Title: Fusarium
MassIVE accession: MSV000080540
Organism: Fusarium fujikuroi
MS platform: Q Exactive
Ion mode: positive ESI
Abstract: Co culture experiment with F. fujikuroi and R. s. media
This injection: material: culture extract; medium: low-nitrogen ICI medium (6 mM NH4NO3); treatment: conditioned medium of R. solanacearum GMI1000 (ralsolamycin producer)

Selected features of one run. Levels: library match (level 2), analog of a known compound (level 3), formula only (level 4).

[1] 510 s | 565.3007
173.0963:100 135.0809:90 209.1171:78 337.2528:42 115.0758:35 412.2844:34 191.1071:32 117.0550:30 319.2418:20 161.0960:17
C30H45O10+; most likely C30H44O10 as [M+H]+. No structure assigned.
Fragment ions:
- 412.2844: C23H40O6+•
- 337.2528: C24H33O+
- 319.2418: C24H31+
- 209.1171: C12H17O3+
- 191.1071: C12H15O2+
- 173.0963: C12H13O+
- 161.0960: C11H13O+
- 117.0550: C5H9O3+
- 115.0758: C6H11O2+

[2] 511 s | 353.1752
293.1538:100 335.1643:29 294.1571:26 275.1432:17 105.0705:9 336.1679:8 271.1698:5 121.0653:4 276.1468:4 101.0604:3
Level 4: C22H25O4+.
Fragment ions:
- 335.1643: C22H23O3+ (H2O lost)
- 293.1538: C20H21O2+ (C2H4O2 lost)
- 275.1432: C20H19O+ (C2H6O3 lost)
- 271.1698: C18H23O2+ (C4H2O2 lost)
- 105.0705: C8H9+

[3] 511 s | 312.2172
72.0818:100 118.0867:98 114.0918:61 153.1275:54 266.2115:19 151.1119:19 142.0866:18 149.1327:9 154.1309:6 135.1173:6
C17H30NO4+; most likely C17H29NO4 as [M+H]+. No structure assigned.
Fragment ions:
- 266.2115: C16H28NO2+ (CH2O2 lost)
- 153.1275: C10H17O+ (C7H13NO3 lost)
- 151.1119: C10H15O+ (C7H15NO3 lost)
- 149.1327: C11H17+ (C6H13NO4 lost)
- 142.0866: C7H12NO2+ (C10H18O2 lost)
- 135.1173: C10H15+ (C7H15NO4 lost)
- 118.0867: C5H12NO2+ (C12H18O2 lost)
- 114.0918: C6H12NO+ (C11H18O3 lost)
- 72.0818: C4H10N+
Chance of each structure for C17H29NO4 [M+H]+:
- CCCCCC1C(=O)CCC1CC(=O)NC(C(=O)O)C(C)C (in silico): 0.19
- none of these: 0.81

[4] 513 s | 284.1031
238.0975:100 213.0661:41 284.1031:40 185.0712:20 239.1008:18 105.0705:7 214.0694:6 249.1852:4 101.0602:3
C15H14N3O3+; most likely C15H13N3O3 as [M+H]+. No structure assigned.
Fragment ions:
- 284.1031: C15H14N3O3+ (precursor)
- 238.0975: C14H12N3O+ (CH2O2 lost)
- 213.0661: C12H9N2O2+ (C3H5NO lost)
- 185.0712: C11H9N2O+ (C4H5NO2 lost)
- 105.0705: C8H9+ (C7H5N3O3 lost)
Chance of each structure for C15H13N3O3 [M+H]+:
- 2-(9H-pyrido[3,4-b]indole-3-carbonylamino)propanoic acid, CC(NC(=O)c1cc2c(cn1)[nH]c1ccccc12)C(=O)O: 0.28
- CC(NC(=O)c1nccc2c1[nH]c1ccccc12)C(=O)O (in silico): 0.05
- none of these: 0.67

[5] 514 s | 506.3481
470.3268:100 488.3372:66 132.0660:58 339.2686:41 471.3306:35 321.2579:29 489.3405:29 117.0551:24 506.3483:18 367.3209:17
Composition C29H48NO6+; not identified further. Class: Steroids and steroid derivatives.
Fragment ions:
- 506.3483: C29H48NO6+ (precursor)
- 488.3372: C29H46NO5+ (H2O lost)
- 470.3268: C29H44NO4+ (2 H2O lost)
- 367.3209: C23H43O3+ (C6H5NO3 lost)
- 339.2686: C24H35O+ (C5H13NO5 lost)
- 132.0660: C5H10NO3+
- 117.0551: C5H9O3+

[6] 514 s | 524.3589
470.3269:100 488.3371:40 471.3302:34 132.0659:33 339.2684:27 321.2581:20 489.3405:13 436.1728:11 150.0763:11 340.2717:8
C29H50NO7+; most likely C29H49NO7 as [M+H]+. No structure assigned.
Fragment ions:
- 488.3371: C29H46NO5+ (2 H2O lost)
- 470.3269: C29H44NO4+ (3 H2O lost)
- 150.0763: C5H12NO4+
- 132.0659: C5H10NO3+
Chance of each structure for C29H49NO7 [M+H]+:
- CC(CCC(=O)NCC(=O)OCC(O)CO)C1CCC2C3CCC4CC(O)CCC4(C)C3CC(O)C12C (in silico): 0.21
- none of these: 0.79

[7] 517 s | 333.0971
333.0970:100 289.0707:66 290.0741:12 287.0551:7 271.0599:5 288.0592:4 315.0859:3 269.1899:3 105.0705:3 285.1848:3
C17H17O7+; most likely C17H16O7 as [M+H]+. No structure assigned.
Fragment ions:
- 333.0970: C17H17O7+ (precursor)
- 315.0859: C17H15O6+ (H2O lost)
- 289.0707: C15H13O6+ (C2H4O lost)
- 287.0551: C15H11O6+ (C2H6O lost)
- 271.0599: C15H11O5+ (C2H6O2 lost)

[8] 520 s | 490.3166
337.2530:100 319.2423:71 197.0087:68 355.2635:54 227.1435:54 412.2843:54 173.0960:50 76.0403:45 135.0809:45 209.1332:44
Composition C28H44NO6+; not identified further.
Fragment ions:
- 412.2843: C26H38NO3+ (C2H6O3 lost)
- 355.2635: C24H35O2+ (C4H9NO4 lost)
- 337.2530: C24H33O+ (C4H11NO5 lost)
- 227.1435: C16H19O+
- 209.1332: C16H17+
- 197.0087: C8H5O6+
- 173.0960: C12H13O+
- 76.0403: C2H6NO2+

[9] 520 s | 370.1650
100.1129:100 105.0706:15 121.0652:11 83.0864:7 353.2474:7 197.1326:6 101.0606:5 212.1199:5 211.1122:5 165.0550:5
Ion formula probably C21H24NO5+.
Fragment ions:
- 211.1122: C15H15O+ (C6H9NO4 lost)
- 197.1326: C15H17+ (C6H7NO5 lost)
- 165.0550: C9H9O3+
- 105.0706: C8H9+
- 101.0606: C5H9O2+
- 100.1129: C6H14N+
- 83.0864: C6H11+

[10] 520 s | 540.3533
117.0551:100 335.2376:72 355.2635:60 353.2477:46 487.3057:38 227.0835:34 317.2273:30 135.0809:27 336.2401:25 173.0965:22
Composition C29H50NO8+; not identified further. Class: Steroids and steroid derivatives.
Fragment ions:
- 487.3057: C29H43O6+ (2 H2O + NH3 lost)
- 173.0965: C12H13O+
- 117.0551: C5H9O3+

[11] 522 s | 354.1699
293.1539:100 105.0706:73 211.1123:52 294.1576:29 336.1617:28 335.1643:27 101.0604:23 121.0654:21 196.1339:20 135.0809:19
Composition C21H24NO4+; not identified further.
Fragment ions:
- 336.1617: C21H22NO3+ (H2O lost)
- 293.1539: C20H21O2+ (CH3NO2 lost)
- 211.1123: C15H15O+ (C6H9NO3 lost)
- 196.1339: C11H18NO2+ (C10H6O2 lost)
- 105.0706: C8H9+
- 101.0604: C5H9O2+

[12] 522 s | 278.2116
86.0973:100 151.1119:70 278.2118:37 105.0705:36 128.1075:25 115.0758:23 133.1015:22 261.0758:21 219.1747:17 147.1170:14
Composition C17H28NO2+; not identified further.
Fragment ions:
- 278.2118: C17H28NO2+ (precursor)
- 219.1747: C15H23O+ (C2H5NO lost)
- 151.1119: C10H15O+ (C7H13NO lost)
- 147.1170: C11H15+ (C6H13NO2 lost)
- 133.1015: C10H13+ (C7H15NO2 lost)
- 128.1075: C7H14NO+ (C10H14O lost)
- 115.0758: C6H11O2+ (C11H17N lost)
- 105.0705: C8H9+ (C9H19NO2 lost)
- 86.0973: C5H12N+ (C12H16O2 lost)

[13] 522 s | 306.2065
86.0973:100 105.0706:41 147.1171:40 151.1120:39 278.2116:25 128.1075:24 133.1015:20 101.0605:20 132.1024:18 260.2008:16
Composition C18H28NO3+; not identified further.
Fragment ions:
- 278.2116: C17H28NO2+ (CO lost)
- 260.2008: C17H26NO+ (CH2O2 lost)
- 151.1120: C10H15O+ (C8H13NO2 lost)
- 147.1171: C11H15+ (C7H13NO3 lost)
- 133.1015: C10H13+ (C8H15NO3 lost)
- 132.1024: C6H14NO2+ (C12H14O lost)
- 128.1075: C7H14NO+ (C11H14O2 lost)
- 105.0706: C8H9+
- 101.0605: C5H9O2+
- 86.0973: C5H12N+

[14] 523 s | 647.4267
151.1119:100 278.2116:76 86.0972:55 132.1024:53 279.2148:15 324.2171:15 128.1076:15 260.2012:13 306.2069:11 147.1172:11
Composition C36H59N2O8+; not identified further. Class: Carboxylic acids and derivatives.
Fragment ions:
- 324.2171: C18H30NO4+
- 306.2069: C18H28NO3+
- 278.2116: C17H28NO2+
- 260.2012: C17H26NO+
- 151.1119: C10H15O+
- 147.1172: C11H15+
- 132.1024: C6H14NO2+
- 128.1076: C7H14NO+
- 86.0972: C5H12N+
Chance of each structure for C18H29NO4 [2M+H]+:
- JA-L-Ile, CCC=CCC1C(=O)CCC1CC(=O)NC(C(=O)O)C(C)CC: 0.30
- CCC=CCC1C(=O)CCC1CC(=O)NC(CC(C)C)C(=O)O: 0.05
- none of these: 0.65

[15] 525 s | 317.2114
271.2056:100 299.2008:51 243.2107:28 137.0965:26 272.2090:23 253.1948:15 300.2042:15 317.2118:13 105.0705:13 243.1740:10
Composition C20H29O3+; not identified further.
Fragment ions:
- 317.2118: C20H29O3+ (precursor)
- 299.2008: C20H27O2+ (H2O lost)
- 271.2056: C19H27O+ (CH2O2 lost)
- 253.1948: C19H25+ (CH2O2 + H2O lost)
- 243.2107: C18H27+ (C2H2O3 lost)
- 243.1740: C17H23O+ (C3H6O2 lost)
- 137.0965: C9H13O+ (C11H16O2 lost)
- 105.0705: C8H9+

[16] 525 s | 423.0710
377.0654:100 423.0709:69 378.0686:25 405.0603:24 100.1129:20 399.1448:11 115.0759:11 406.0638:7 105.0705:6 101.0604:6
C22H15O9+; most likely C22H14O9 as [M+H]+. No structure assigned.
Fragment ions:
- 423.0709: C22H15O9+ (precursor)
- 405.0603: C22H13O8+ (H2O lost)
- 377.0654: C21H13O7+ (CH2O2 lost)
Chance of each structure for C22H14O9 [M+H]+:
- Aurintricarboxylic acid, O=C(O)C1=CC(=C(c2ccc(O)c(C(=O)O)c2)c2ccc(O)c(C(=O)O)c2)C=CC1=O: 0.20
- none of these: 0.80

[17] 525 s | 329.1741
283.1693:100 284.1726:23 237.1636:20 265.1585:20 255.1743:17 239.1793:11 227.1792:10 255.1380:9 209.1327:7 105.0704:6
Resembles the [M+H]+ spectrum of Gibberellin A12 (C=C1CC23CC1CCC2C1(C)CCCC(C)(C(=O)O)C1C3C(=O)O, m/z 333.2060); the precursor differs by -H4. (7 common, 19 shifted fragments) Formula C20H24O4, [M+H]+. The formula is firmer than the structure.
Fragment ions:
- 283.1693: C19H23O2+ (CH2O2 lost)
- 265.1585: C19H21O+ (CH2O2 + H2O lost)
- 255.1743: C18H23O+ (C2H2O3 lost)
- 239.1793: C18H23+ (C2H2O4 lost)
- 237.1636: C18H21+ (C2H4O4 lost)
- 209.1327: C16H17+ (C4H8O4 lost)
- 105.0704: C8H9+

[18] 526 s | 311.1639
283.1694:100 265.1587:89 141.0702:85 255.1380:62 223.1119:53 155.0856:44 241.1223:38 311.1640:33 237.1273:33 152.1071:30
Composition C20H23O3+; not identified further.
Fragment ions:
- 311.1640: C20H23O3+ (precursor)
- 283.1694: C19H23O2+ (CO lost)
- 265.1587: C19H21O+ (CH2O2 lost)
- 255.1380: C17H19O2+ (C3H4O lost)
- 241.1223: C16H17O2+ (C4H6O lost)
- 237.1273: C17H17O+ (C3H6O2 lost)
- 223.1119: C16H15O+ (C4H8O2 lost)
- 155.0856: C12H11+ (C8H12O3 lost)
- 141.0702: C11H9+ (C9H14O3 lost)

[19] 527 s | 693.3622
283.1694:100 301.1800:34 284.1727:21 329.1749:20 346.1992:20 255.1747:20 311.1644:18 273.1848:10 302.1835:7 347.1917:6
Composition C40H53O10+; not identified further.
Fragment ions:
- 329.1749: C20H25O4+
- 311.1644: C20H23O3+
- 301.1800: C19H25O3+
- 283.1694: C19H23O2+
- 273.1848: C18H25O2+
- 255.1747: C18H23O+
Chance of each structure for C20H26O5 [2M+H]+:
- Gibberellin A44, C=C1CC23CC1(O)CCC2C12CCCC(C)(C(=O)OC1)C2C3C(=O)O: 0.10
- none of these: 0.90

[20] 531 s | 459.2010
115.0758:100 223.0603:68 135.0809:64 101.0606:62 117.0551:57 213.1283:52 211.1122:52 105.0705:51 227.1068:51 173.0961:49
Ion formula probably C25H31O8+.
Fragment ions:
- 227.1068: C15H15O2+
- 223.0603: C11H11O5+
- 213.1283: C15H17O+
- 211.1122: C15H15O+
- 173.0961: C12H13O+
- 117.0551: C5H9O3+
- 115.0758: C6H11O2+
- 105.0705: C8H9+
- 101.0606: C5H9O2+

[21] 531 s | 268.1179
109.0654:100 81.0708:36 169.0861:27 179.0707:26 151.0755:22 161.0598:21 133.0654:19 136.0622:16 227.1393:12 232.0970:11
Composition C13H18NO5+; not identified further.
Fragment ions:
- 232.0970: C13H14NO3+ (2 H2O lost)
- 179.0707: C10H11O3+ (C3H7NO2 lost)
- 169.0861: C9H13O3+ (C4H5NO2 lost)
- 161.0598: C10H9O2+ (C3H9NO3 lost)
- 151.0755: C9H11O2+ (C4H7NO3 lost)
- 133.0654: C9H9O+ (C4H9NO4 lost)
- 109.0654: C7H9O+ (C6H9NO4 lost)
- 81.0708: C6H9+ (C7H9NO5 lost)

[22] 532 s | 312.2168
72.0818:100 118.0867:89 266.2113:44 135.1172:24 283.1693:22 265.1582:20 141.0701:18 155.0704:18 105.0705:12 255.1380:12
C17H30NO4+; most likely C17H29NO4 as [M+H]+. No structure assigned. Class: Carboxylic acids and derivatives.
Fragment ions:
- 266.2113: C16H28NO2+ (CH2O2 lost)
- 155.0704: C8H11O3+ (C9H19NO lost)
- 141.0701: C11H9+ (C6H21NO4 lost)
- 135.1172: C10H15+ (C7H15NO4 lost)
- 118.0867: C5H12NO2+ (C12H18O2 lost)
- 105.0705: C8H9+
- 72.0818: C4H10N+
Chance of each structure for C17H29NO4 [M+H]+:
- CCCCCC1C(=O)CCC1CC(=O)NC(C(=O)O)C(C)C (in silico): 0.14
- none of these: 0.86

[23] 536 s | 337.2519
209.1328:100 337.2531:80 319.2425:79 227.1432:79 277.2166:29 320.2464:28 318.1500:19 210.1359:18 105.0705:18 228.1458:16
Composition C24H33O+; not identified further. Possibly formed in the source.
Fragment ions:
- 337.2531: C24H33O+ (precursor)
- 319.2425: C24H31+ (H2O lost)
- 227.1432: C16H19O+ (C8H14 lost)
- 209.1328: C16H17+ (C8H16O lost)
- 105.0705: C8H9+

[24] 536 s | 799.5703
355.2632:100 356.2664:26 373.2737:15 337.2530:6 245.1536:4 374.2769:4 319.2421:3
Composition C48H79O9+; not identified further. This ion alone may not settle the call.
Fragment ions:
- 373.2737: C24H37O3+
- 355.2632: C24H35O2+
- 337.2530: C24H33O+
- 245.1536: C16H21O2+

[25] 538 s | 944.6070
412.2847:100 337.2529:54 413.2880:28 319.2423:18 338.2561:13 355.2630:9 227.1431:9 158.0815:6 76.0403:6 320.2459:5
No confident match or formula.

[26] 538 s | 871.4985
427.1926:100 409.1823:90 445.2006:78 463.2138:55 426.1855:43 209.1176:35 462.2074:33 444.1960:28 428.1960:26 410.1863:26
Not annotated.

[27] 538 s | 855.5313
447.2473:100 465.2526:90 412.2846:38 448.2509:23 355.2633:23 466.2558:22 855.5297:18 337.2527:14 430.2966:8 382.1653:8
No annotation.

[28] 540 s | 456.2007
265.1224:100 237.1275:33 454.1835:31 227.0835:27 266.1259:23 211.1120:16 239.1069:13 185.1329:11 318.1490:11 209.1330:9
Composition C25H30NO7+; not identified further.
Fragment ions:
- 318.1490: C21H20NO2+ (C4H10O5 lost)
- 265.1224: C18H17O2+ (C7H13NO5 lost)
- 239.1069: C16H15O2+
- 237.1275: C17H17O+
- 211.1120: C15H15O+
- 209.1330: C16H17+
- 185.1329: C14H17+

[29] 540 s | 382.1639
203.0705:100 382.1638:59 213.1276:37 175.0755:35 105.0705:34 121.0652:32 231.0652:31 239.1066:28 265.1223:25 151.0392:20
C22H24NO5+; most likely C22H23NO5 as [M+H]+. No structure assigned.
Fragment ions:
- 382.1638: C22H24NO5+ (precursor)
- 265.1223: C18H17O2+ (C4H7NO3 lost)
- 239.1066: C16H15O2+ (C6H9NO3 lost)
- 231.0652: C13H11O4+ (C9H13NO lost)
- 213.1276: C15H17O+ (C7H7NO4 lost)
- 203.0705: C12H11O3+ (C10H13NO2 lost)
- 175.0755: C11H11O2+
- 151.0392: C8H7O3+
- 105.0705: C8H9+

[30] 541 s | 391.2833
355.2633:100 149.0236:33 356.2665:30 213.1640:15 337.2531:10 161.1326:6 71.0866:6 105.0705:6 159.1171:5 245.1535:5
Composition C24H39O4+; not identified further.
Fragment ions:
- 355.2633: C24H35O2+ (2 H2O lost)
- 337.2531: C24H33O+ (3 H2O lost)
- 245.1535: C16H21O2+ (C8H18O2 lost)
- 213.1640: C16H21+ (C8H18O4 lost)
- 161.1326: C12H17+
- 159.1171: C12H15+
- 149.0236: C8H5O3+
- 105.0705: C8H9+
- 71.0866: C5H11+

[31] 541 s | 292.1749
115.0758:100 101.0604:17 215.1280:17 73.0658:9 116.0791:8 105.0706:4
C13H26NO6+; most likely C13H22O6 as [M+NH4]+. No structure assigned.
Fragment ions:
- 215.1280: C11H19O4+ (C2H7NO2 lost)
- 115.0758: C6H11O2+ (C7H15NO4 lost)
- 105.0706: C8H9+ (C5H17NO6 lost)
- 101.0604: C5H9O2+ (C8H17NO4 lost)
- 73.0658: C4H9O+

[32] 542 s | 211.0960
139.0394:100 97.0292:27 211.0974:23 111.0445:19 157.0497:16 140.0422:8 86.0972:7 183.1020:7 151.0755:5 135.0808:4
Composition C11H15O4+; not identified further.
Fragment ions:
- 211.0974: C11H15O4+ (precursor)
- 183.1020: C10H15O3+ (CO lost)
- 157.0497: C7H9O4+ (C4H6 lost)
- 151.0755: C9H11O2+ (C2H4O2 lost)
- 139.0394: C7H7O3+ (C4H8O lost)
- 111.0445: C6H7O2+ (C5H8O2 lost)
- 97.0292: C5H5O2+ (C6H10O2 lost)

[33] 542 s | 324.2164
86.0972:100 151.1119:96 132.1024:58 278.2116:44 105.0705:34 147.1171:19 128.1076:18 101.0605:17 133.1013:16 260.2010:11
C18H29NO4, [M+H]+: JA-L-Ile or an isomer (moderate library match). CCC=CCC1C(=O)CCC1CC(=O)NC(C(=O)O)C(C)CC.
Fragment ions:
- 278.2116: C17H28NO2+ (CH2O2 lost)
- 260.2010: C17H26NO+ (CH2O2 + H2O lost)
- 151.1119: C10H15O+ (C8H15NO3 lost)
- 147.1171: C11H15+ (C7H15NO4 lost)
- 133.1013: C10H13+ (C8H17NO4 lost)
- 132.1024: C6H14NO2+ (C12H16O2 lost)
- 128.1076: C7H14NO+ (C11H16O3 lost)
- 105.0705: C8H9+
- 86.0972: C5H12N+

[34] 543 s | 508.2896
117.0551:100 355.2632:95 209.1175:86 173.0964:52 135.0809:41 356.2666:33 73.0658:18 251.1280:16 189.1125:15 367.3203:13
C27H42NO8+; most likely C27H38O8 as [M+NH4]+. No structure assigned. Class: Benzene and substituted derivatives.
Fragment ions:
- 355.2632: C24H35O2+ (C3H7NO6 lost)
- 251.1280: C14H19O4+
- 209.1175: C12H17O3+
- 189.1125: C9H17O4+
- 173.0964: C12H13O+
- 117.0551: C5H9O3+
- 73.0658: C4H9O+

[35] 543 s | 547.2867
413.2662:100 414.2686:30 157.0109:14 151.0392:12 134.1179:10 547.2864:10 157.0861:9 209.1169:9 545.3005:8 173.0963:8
C28H44NaO9+; most likely C28H44O9 as [M+Na]+. No structure assigned.
Fragment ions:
- 547.2864: C28H44NaO9+ (precursor)
- 413.2662: C24H38NaO4+ (C4H6O5 lost)
- 209.1169: C12H17O3+
- 173.0963: C12H13O+
- 157.0861: C8H13O3+
- 157.0109: C4H6NaO5+
- 151.0392: C8H7O3+
Chance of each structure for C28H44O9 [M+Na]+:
- CC(=O)OCOC(=O)OC1CCC2(C)C(C1)CC(O)C1C2CC(O)C2(C)C(C(C)CCC(=O)O)CCC12: 0.08
- CC(CCC(=O)OC(CC(=O)O)C(=O)O)C1CCC2C3C(O)CC4CC(O)CCC4(C)C3CC(O)C12C (in silico): 0.03
- none of these: 0.89

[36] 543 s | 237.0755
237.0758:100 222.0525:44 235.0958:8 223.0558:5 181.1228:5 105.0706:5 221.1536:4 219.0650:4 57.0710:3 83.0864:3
C12H13O5+; most likely C12H12O5 as [M+H]+. No structure assigned.
Fragment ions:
- 237.0758: C12H13O5+ (precursor)
- 222.0525: C11H10O5+•
- 219.0650: C12H11O4+ (H2O lost)
- 105.0706: C8H9+ (C4H4O5 lost)
- 57.0710: C4H9+ (C8H4O5 lost)

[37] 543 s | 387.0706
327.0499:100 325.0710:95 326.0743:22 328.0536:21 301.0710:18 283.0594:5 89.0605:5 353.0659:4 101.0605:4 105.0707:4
C19H15O9+; most likely C19H14O9 as [M+H]+. No structure assigned.
Fragment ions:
- 327.0499: C17H11O7+ (C2H4O2 lost)
- 325.0710: C18H13O6+ (CH2O3 lost)
- 301.0710: C16H13O6+ (C3H2O3 lost)
- 283.0594: C16H11O5+ (C3H4O4 lost)
Chance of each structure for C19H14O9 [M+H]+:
- Stictic acid, COc1cc(C)c2c(c1C=O)Oc1c(c(C)c(O)c3c1C(O)OC3=O)OC2=O: 0.12
- none of these: 0.88

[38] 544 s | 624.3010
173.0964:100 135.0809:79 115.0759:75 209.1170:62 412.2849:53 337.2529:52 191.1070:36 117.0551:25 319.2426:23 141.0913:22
Composition C31H46NO12+; not identified further.
Fragment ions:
- 412.2849: C26H38NO3+
- 337.2529: C24H33O+
- 319.2426: C24H31+
- 209.1170: C12H17O3+
- 191.1070: C12H15O2+
- 173.0964: C12H13O+
- 141.0913: C8H13O2+
- 117.0551: C5H9O3+
- 115.0759: C6H11O2+
